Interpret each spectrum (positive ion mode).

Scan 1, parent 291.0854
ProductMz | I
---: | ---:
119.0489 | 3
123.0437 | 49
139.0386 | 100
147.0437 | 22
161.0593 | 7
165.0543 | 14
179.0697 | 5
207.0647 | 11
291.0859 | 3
C15H14O6, seen as [M+H]+. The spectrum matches epicatechin, Oc1cc(O)c2c(c1)OC(c1ccc(O)c(O)c1)C(O)C2 (MSI level 2). Alternative with the same formula: 3`,4,4`,5,7-Pentahydroxyflavan (Oc1cc(O)c2c(c1)OC(c1ccc(O)c(O)c1)CC2O). Belongs to Flavonoids. RT = 1.5 min.
Annotated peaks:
- 119.0489 C8H7O+ (C7H8O5 lost)
- 123.0437 C7H7O2+ (C8H8O4 lost)
- 139.0386 C7H7O3+ (C8H8O3 lost)
- 147.0437 C9H7O2+ (C6H8O4 lost)
- 161.0593 C10H9O2+ (C5H6O4 lost)
- 165.0543 C9H9O3+ (C6H6O3 lost)
- 179.0697 C10H11O3+ (C5H4O3 lost)
- 207.0647 C11H11O4+ (C4H4O2 lost)
- 291.0859 C15H15O6+ precursor

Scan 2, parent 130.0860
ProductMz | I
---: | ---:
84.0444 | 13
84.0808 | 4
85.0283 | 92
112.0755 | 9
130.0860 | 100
Likely formula C6H11NO2 ([M+H]+, ion C6H12NO2+). Estimated probability 0.89. RT = 1.3 min.
Annotated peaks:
- 84.0444 C4H6NO+ (C2H6O lost)
- 84.0808 C5H10N+ (CH2O2 lost)
- 85.0283 C4H5O2+ (C2H7N lost)
- 112.0755 C6H10NO+ (H2O lost)
- 130.0860 C6H12NO2+ precursor

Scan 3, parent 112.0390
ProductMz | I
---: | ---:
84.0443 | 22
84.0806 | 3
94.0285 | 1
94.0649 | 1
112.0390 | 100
Likely formula C5H5NO2 ([M+H]+, ion C5H6NO2+). Estimated probability 0.92. RT = 1.4 min.
Annotated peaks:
- 84.0443 C4H6NO+ (CO lost)
- 94.0285 C5H4NO+ (H2O lost)
- 112.0390 C5H6NO2+ precursor
Ranked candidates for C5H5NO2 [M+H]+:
- 2,3-Dihydroxypyridine, Oc1cccnc1O: 8%
- 2,5-Dihydroxypyridine, Oc1ccc(O)nc1: 8%
- 3,4-dihydroxypyridine, Oc1ccncc1O: 6%
- 5-imino-4-methylfuran-2-one, CC1=CC(=O)OC1=N: 5%
- something else: 73%

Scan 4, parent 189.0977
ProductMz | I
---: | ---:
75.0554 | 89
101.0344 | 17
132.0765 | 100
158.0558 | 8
Likely formula C6H12N4O3 ([M+H]+, ion C6H13N4O3+). Estimated probability 0.99. RT = 1.4 min.
Annotated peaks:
- 75.0554 C2H7N2O+ (C4H6N2O2 lost)
- 101.0344 C3H5N2O2+ (C3H8N2O lost)
- 132.0765 C4H10N3O2+ (C2H3NO lost)
- 158.0558 C5H8N3O3+ (CH5N lost)
Ranked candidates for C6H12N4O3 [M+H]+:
- CNC(=O)N=C(NC(=O)NC)OC (in silico): 8%
- 1,3-dimethyl-1-(methylcarbamoylcarbamoyl)urea, CNC(=O)NC(=O)N(C)C(=O)NC: 3%
- CNC(=O)N(C(=O)NC)C(=O)NC (in silico): 3%
- something else: 86%

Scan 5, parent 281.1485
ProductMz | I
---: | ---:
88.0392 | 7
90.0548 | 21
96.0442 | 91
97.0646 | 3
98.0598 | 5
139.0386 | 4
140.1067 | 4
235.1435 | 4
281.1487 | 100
Tentative composition C14H21N2O4+. Estimated probability 0.60. RT = 1.4 min.
Annotated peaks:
- 88.0392 C3H6NO2+ (C11H15NO2 lost)
- 90.0548 C3H8NO2+ (C11H13NO2 lost)
- 96.0442 C5H6NO+ (C9H15NO3 lost)
- 98.0598 C5H8NO+ (C9H13NO3 lost)
- 139.0386 C7H7O3+ (C7H14N2O lost)
- 140.1067 C8H14NO+ (C6H7NO3 lost)
- 235.1435 C13H19N2O2+ (CH2O2 lost)
- 281.1487 C14H21N2O4+ precursor

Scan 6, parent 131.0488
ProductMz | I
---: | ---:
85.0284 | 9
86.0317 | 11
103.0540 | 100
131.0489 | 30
The ion is C9H7O+. This ion alone may not settle the call. Estimated probability 0.96. RT = 1.4 min.
Annotated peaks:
- 103.0540 C8H7+ (CO lost)
- 131.0489 C9H7O+ precursor

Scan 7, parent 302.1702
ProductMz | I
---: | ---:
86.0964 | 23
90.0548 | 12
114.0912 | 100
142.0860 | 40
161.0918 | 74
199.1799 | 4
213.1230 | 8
Likely formula C13H23N3O5 ([M+H]+, ion C13H24N3O5+). Estimated probability 0.99. RT = 1.3 min.
Annotated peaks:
- 86.0964 C5H12N+
- 90.0548 C3H8NO2+
- 114.0912 C6H12NO+ (C7H12N2O4 lost)
- 142.0860 C7H12NO2+ (C6H12N2O3 lost)
- 161.0918 C6H13N2O3+ (C7H11NO2 lost)
- 199.1799 C11H23N2O+ (C2HNO4 lost)
- 213.1230 C10H17N2O3+ (C3H7NO2 lost)

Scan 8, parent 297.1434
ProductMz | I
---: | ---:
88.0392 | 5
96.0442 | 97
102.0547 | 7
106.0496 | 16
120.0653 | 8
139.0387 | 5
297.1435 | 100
Tentative composition C14H21N2O5+. Estimated probability 0.54. RT = 1.3 min.
Annotated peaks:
- 88.0392 C3H6NO2+
- 96.0442 C5H6NO+
- 102.0547 C4H8NO2+ (C10H13NO3 lost)
- 106.0496 C3H8NO3+ (C11H13NO2 lost)
- 120.0653 C4H10NO3+ (C10H11NO2 lost)
- 139.0387 C7H7O3+ (C7H14N2O2 lost)
- 297.1435 C14H21N2O5+ precursor

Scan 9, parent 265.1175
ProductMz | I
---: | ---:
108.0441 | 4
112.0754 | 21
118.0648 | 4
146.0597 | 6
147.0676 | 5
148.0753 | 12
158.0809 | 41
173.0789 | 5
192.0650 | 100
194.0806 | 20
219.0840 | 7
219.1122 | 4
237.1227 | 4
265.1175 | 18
The ion is C13H17N2O4+. Estimated probability 0.99. RT = 1.3 min.
Annotated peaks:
- 112.0754 C6H10NO+ (C7H7NO3 lost)
- 146.0597 C9H8NO+ (C4H9NO3 lost)
- 148.0753 C9H10NO+ (C4H7NO3 lost)
- 158.0809 C7H12NO3+ (C6H5NO lost)
- 192.0650 C10H10NO3+ (C3H7NO lost)
- 194.0806 C10H12NO3+ (C3H5NO lost)
- 219.1122 C12H15N2O2+ (CH2O2 lost)
- 265.1175 C13H17N2O4+ precursor

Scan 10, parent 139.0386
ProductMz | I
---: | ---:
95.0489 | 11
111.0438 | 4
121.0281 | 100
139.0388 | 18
The ion is C7H7O3+. Estimated probability 1.00. RT = 1.2 min.
Annotated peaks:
- 95.0489 C6H7O+ (CO2 lost)
- 121.0281 C7H5O2+ (H2O lost)
- 139.0388 C7H7O3+ precursor

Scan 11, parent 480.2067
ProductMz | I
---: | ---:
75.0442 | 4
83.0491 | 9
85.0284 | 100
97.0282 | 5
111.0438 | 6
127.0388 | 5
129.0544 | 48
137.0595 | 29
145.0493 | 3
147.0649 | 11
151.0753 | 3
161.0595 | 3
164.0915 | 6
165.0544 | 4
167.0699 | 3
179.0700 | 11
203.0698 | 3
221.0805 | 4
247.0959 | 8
Formula C20H30O12, ion [M+NH4]+. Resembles Verbasoside (CC1OC(OC2C(O)C(CO)OC(OCCc3ccc(O)c(O)c3)C2O)C(O)C(O)C1O) but not peak for peak; possibly an isomer. Belongs to Organic oxygen compounds > Organooxygen compounds. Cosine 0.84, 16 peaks. RT = 1.2 min.
Annotated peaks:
- 75.0442 C3H7O2+
- 83.0491 C5H7O+
- 85.0284 C4H5O2+
- 97.0282 C5H5O2+
- 111.0438 C6H7O2+
- 127.0388 C6H7O3+
- 129.0544 C6H9O3+
- 137.0595 C8H9O2+
- 145.0493 C6H9O4+
- 147.0649 C6H11O4+
- 167.0699 C9H11O3+
- 179.0700 C10H11O3+
- 203.0698 C12H11O3+
- 221.0805 C12H13O4+
- 247.0959 C14H15O4+

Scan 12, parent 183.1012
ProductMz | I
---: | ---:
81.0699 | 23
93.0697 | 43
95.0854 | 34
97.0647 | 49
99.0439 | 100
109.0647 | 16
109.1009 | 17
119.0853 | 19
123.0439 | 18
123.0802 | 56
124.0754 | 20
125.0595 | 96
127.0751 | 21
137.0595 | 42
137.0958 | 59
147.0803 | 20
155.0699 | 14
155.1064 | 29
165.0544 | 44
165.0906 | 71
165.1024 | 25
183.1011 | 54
The ion is C10H15O3+. Estimated probability 1.00. RT = 1.4 min.
Annotated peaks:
- 81.0699 C6H9+ (C4H6O3 lost)
- 93.0697 C7H9+ (C3H6O3 lost)
- 95.0854 C7H11+ (C3H4O3 lost)
- 97.0647 C6H9O+ (C4H6O2 lost)
- 99.0439 C5H7O2+ (C5H8O lost)
- 109.0647 C7H9O+ (C3H6O2 lost)
- 109.1009 C8H13+ (C2H2O3 lost)
- 119.0853 C9H11+ (CH2O2 + H2O lost)
- 123.0439 C7H7O2+ (C3H8O lost)
- 123.0802 C8H11O+ (C2H4O2 lost)
- 125.0595 C7H9O2+ (C3H6O lost)
- 127.0751 C7H11O2+ (C3H4O lost)
- 137.0595 C8H9O2+ (C2H6O lost)
- 137.0958 C9H13O+ (CH2O2 lost)
- 147.0803 C10H11O+ (2 H2O lost)
- 155.0699 C8H11O3+ (C2H4 lost)
- 155.1064 C9H15O2+ (CO lost)
- 165.0906 C10H13O2+ (H2O lost)
- 183.1011 C10H15O3+ precursor

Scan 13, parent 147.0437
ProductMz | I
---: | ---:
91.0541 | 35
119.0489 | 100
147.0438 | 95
The ion is C9H7O2+. Estimated probability 0.99. RT = 1.2 min.
Annotated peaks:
- 91.0541 C7H7+ (C2O2 lost)
- 119.0489 C8H7O+ (CO lost)
- 147.0438 C9H7O2+ precursor

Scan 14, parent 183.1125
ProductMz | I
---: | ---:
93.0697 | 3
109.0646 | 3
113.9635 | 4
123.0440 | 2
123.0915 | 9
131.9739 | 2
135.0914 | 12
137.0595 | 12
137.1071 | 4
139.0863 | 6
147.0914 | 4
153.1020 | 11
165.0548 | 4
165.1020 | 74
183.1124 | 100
The ion is C9H15N2O2+. Estimated probability 1.00. RT = 1.2 min.
Annotated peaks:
- 123.0915 C7H11N2+ (C2H4O2 lost)
- 135.0914 C8H11N2+ (CH4O2 lost)
- 137.0595 C8H9O2+ (CH6N2 lost)
- 137.1071 C8H13N2+ (CH2O2 lost)
- 139.0863 C7H11N2O+ (C2H4O lost)
- 147.0914 C9H11N2+ (2 H2O lost)
- 153.1020 C8H13N2O+ (CH2O lost)
- 165.1020 C9H13N2O+ (H2O lost)
- 183.1124 C9H15N2O2+ precursor

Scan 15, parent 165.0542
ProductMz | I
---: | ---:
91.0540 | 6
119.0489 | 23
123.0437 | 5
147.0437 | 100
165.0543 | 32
The ion is C9H9O3+. Estimated probability 1.00. RT = 1.3 min.
Annotated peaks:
- 91.0540 C7H7+ (C2H2O3 lost)
- 119.0489 C8H7O+ (CH2O2 lost)
- 123.0437 C7H7O2+ (C2H2O lost)
- 147.0437 C9H7O2+ (H2O lost)
- 165.0543 C9H9O3+ precursor

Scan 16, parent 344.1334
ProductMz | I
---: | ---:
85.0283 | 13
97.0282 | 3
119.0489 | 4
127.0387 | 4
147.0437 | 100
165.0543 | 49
Likely formula C15H18O8 ([M+NH4]+, ion C15H22NO8+). Likely class: Organooxygen compounds. Estimated probability 1.00. RT = 1.5 min.
Annotated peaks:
- 85.0283 C4H5O2+
- 119.0489 C8H7O+
- 147.0437 C9H7O2+ (C6H15NO6 lost)
- 165.0543 C9H9O3+ (C6H13NO5 lost)
Ranked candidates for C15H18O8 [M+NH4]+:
- O=C(O)C=Cc1ccc(OC2OC(CO)C(O)C(O)C2O)cc1: 30%
- Coumaroyl Hexoside, O=C(C=Cc1ccc(O)cc1)OC1OC(CO)C(O)C(O)C1O: 8%
- O=C(O)C=Cc1ccccc1OC1OC(CO)C(O)C(O)C1O: 5%
- something else: 57%

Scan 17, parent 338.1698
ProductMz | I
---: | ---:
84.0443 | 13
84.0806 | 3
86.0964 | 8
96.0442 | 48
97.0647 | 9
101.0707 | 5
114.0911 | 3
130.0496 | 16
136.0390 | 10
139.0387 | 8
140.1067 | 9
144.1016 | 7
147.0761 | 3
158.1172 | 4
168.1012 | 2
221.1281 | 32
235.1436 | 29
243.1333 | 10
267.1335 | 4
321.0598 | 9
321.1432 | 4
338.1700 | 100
Formula only (level 4): C16H23N3O5, [M+H]+. RT = 1.4 min.
Annotated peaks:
- 84.0443 C4H6NO+
- 84.0806 C5H10N+
- 86.0964 C5H12N+
- 96.0442 C5H6NO+
- 97.0647 C6H9O+
- 101.0707 C4H9N2O+
- 114.0911 C6H12NO+
- 130.0496 C5H8NO3+
- 136.0390 C7H6NO2+
- 139.0387 C7H7O3+ (C9H17N3O2 lost)
- 140.1067 C8H14NO+ (C8H10N2O4 lost)
- 144.1016 C7H14NO2+ (C9H10N2O3 lost)
- 147.0761 C5H11N2O3+ (C11H13NO2 lost)
- 158.1172 C8H16NO2+ (C8H8N2O3 lost)
- 168.1012 C9H14NO2+ (C7H10N2O3 lost)
- 221.1281 C12H17N2O2+ (C4H7NO3 lost)
- 235.1436 C13H19N2O2+ (C3H5NO3 lost)
- 243.1333 C11H19N2O4+ (C5H5NO lost)
- 267.1335 C13H19N2O4+ (C3H5NO lost)
- 321.1432 C16H21N2O5+ (NH3 lost)
- 338.1700 C16H24N3O5+ precursor

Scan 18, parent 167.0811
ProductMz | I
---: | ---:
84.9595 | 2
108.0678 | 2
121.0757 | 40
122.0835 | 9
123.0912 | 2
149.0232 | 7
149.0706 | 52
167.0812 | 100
Likely formula C8H10N2O2 ([M+H]+, ion C8H11N2O2+). Estimated probability 0.96. RT = 1.3 min.
Annotated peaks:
- 121.0757 C7H9N2+ (CH2O2 lost)
- 122.0835 C7H10N2+•
- 149.0706 C8H9N2O+ (H2O lost)
- 167.0812 C8H11N2O2+ precursor

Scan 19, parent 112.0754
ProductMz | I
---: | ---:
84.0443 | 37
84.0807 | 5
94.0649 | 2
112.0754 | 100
The ion is C6H10NO+. Estimated probability 1.00. RT = 1.3 min.
Annotated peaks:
- 84.0443 C4H6NO+ (C2H4 lost)
- 84.0807 C5H10N+ (CO lost)
- 94.0649 C6H8N+ (H2O lost)
- 112.0754 C6H10NO+ precursor

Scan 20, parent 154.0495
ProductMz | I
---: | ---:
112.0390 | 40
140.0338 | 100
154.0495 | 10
Likely formula C7H7NO3 ([M+H]+, ion C7H8NO3+). Likely class: Pyridines and derivatives. Estimated probability 0.99. RT = 1.5 min.
Annotated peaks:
- 112.0390 C5H6NO2+ (C2H2O lost)
- 140.0338 C6H6NO3+ (CH2 lost)
- 154.0495 C7H8NO3+ precursor
Ranked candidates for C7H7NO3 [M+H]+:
- methyl 3-hydroxypyridine-2-carboxylate, COC(=O)c1ncccc1O: 9%
- methyl 5-hydroxypyridine-2-carboxylate, COC(=O)c1ccc(O)cn1: 3%
- something else: 88%

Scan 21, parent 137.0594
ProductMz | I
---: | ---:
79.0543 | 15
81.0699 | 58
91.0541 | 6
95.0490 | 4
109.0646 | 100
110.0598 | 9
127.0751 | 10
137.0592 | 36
The ion is C8H9O2+. Estimated probability 1.00. RT = 1.2 min.
Annotated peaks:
- 79.0543 C6H7+ (C2H2O2 lost)
- 81.0699 C6H9+ (C2O2 lost)
- 91.0541 C7H7+ (CH2O2 lost)
- 109.0646 C7H9O+ (CO lost)
- 137.0592 C8H9O2+ precursor

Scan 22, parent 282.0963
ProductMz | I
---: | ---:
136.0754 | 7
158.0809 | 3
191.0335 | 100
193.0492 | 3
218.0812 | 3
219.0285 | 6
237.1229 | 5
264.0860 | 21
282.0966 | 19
The ion is C13H16NO6+. Estimated probability 0.99. RT = 1.2 min.
Annotated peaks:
- 136.0754 C8H10NO+ (C5H6O5 lost)
- 191.0335 C10H7O4+ (C3H9NO2 lost)
- 219.0285 C11H7O5+ (C2H9NO lost)
- 264.0860 C13H14NO5+ (H2O lost)
- 282.0966 C13H16NO6+ precursor

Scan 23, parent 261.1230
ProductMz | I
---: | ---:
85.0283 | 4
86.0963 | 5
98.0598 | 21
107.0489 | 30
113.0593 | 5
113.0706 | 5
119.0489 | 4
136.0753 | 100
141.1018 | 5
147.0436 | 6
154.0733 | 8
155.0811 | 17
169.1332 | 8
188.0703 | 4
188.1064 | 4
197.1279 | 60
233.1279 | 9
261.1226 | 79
cyclo(tyrosyl-prolyl), O=C1NC(Cc2ccc(O)cc2)C(=O)N2CCCC12 or a close isomer (C14H16N2O3, [M+H]+). Likely class: Carboxylic acids and derivatives. Estimated probability 0.91. RT = 1.4 min.
Annotated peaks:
- 85.0283 C4H5O2+ (C10H12N2O lost)
- 86.0963 C5H12N+ (C9H5NO3 lost)
- 98.0598 C5H8NO+ (C9H9NO2 lost)
- 107.0489 C7H7O+ (C7H10N2O2 lost)
- 113.0593 C6H9O2+ (C8H8N2O lost)
- 113.0706 C5H9N2O+ (C9H8O2 lost)
- 119.0489 C8H7O+ (C6H10N2O2 lost)
- 136.0753 C8H10NO+ (C6H7NO2 lost)
- 141.1018 C7H13N2O+ (C7H4O2 lost)
- 147.0436 C9H7O2+ (C5H10N2O lost)
- 155.0811 C7H11N2O2+ (C7H6O lost)
- 188.0703 C11H10NO2+ (C3H7NO lost)
- 233.1279 C13H17N2O2+ (CO lost)
- 261.1226 C14H17N2O3+ precursor
Ranked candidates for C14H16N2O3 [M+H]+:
- cyclo(tyrosyl-prolyl), O=C1NC(Cc2ccc(O)cc2)C(=O)N2CCCC12: 91%
- something else: 9%

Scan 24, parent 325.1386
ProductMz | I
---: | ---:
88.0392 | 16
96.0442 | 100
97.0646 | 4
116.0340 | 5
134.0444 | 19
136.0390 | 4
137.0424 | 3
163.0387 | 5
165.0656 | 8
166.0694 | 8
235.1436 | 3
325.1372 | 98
The ion is C15H21N2O6+. Likely class: Carboxylic acids and derivatives. Estimated probability 1.00. RT = 1.5 min.
Annotated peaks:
- 88.0392 C3H6NO2+
- 96.0442 C5H6NO+
- 116.0340 C4H6NO3+
- 134.0444 C4H8NO4+ (C11H13NO2 lost)
- 136.0390 C7H6NO2+ (C8H15NO4 lost)
- 163.0387 C9H7O3+ (C6H14N2O3 lost)
- 165.0656 C8H9N2O2+ (C7H12O4 lost)
- 325.1372 C15H21N2O6+ precursor

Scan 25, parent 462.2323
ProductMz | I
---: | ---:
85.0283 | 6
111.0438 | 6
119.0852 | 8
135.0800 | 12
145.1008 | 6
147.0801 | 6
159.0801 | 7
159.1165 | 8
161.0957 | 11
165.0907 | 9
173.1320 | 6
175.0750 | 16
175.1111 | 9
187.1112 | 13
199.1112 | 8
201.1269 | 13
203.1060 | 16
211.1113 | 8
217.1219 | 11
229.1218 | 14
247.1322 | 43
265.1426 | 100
Likely formula C21H32O10 ([M+NH4]+, ion C21H36NO10+). Likely class: Prenol lipids. Estimated probability 0.98. RT = 1.5 min.
Annotated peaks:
- 85.0283 C4H5O2+
- 111.0438 C6H7O2+
- 119.0852 C9H11+
- 135.0800 C9H11O+
- 145.1008 C11H13+
- 147.0801 C10H11O+
- 159.0801 C11H11O+
- 159.1165 C12H15+
- 161.0957 C11H13O+
- 165.0907 C10H13O2+
- 173.1320 C13H17+
- 175.0750 C11H11O2+
- 175.1111 C12H15O+
- 187.1112 C13H15O+
- 199.1112 C14H15O+
- 201.1269 C14H17O+
- 203.1060 C13H15O2+
- 211.1113 C15H15O+
- 217.1219 C14H17O2+
- 229.1218 C15H17O2+
- 247.1322 C15H19O3+
- 265.1426 C15H21O4+ (C6H15NO6 lost)
Ranked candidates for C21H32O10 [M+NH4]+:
- dihydrophaseic acid 4-O-glucoside, CC(C=CC1(O)C2(C)COC1(C)CC(OC1OC(CO)C(O)C(O)C1O)C2)=CC(=O)O: 27%
- CC1C2(OC3OC(CO)C(O)C(O)C3O)CC34CC(=O)OC3(CC(O)C4C)C1(C)CO2: 5%
- something else: 68%

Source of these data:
Mass spectrometer: Q Exactive
Study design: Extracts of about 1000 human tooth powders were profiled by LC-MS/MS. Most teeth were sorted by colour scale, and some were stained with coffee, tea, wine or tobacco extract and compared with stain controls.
Sample: material: tea stain extract; run type: standard; method: C18 reverse phase, ESI positive, Q Exactive; extract: methanol-water (1:1)
Study: phase2 1000 teeth
Accession: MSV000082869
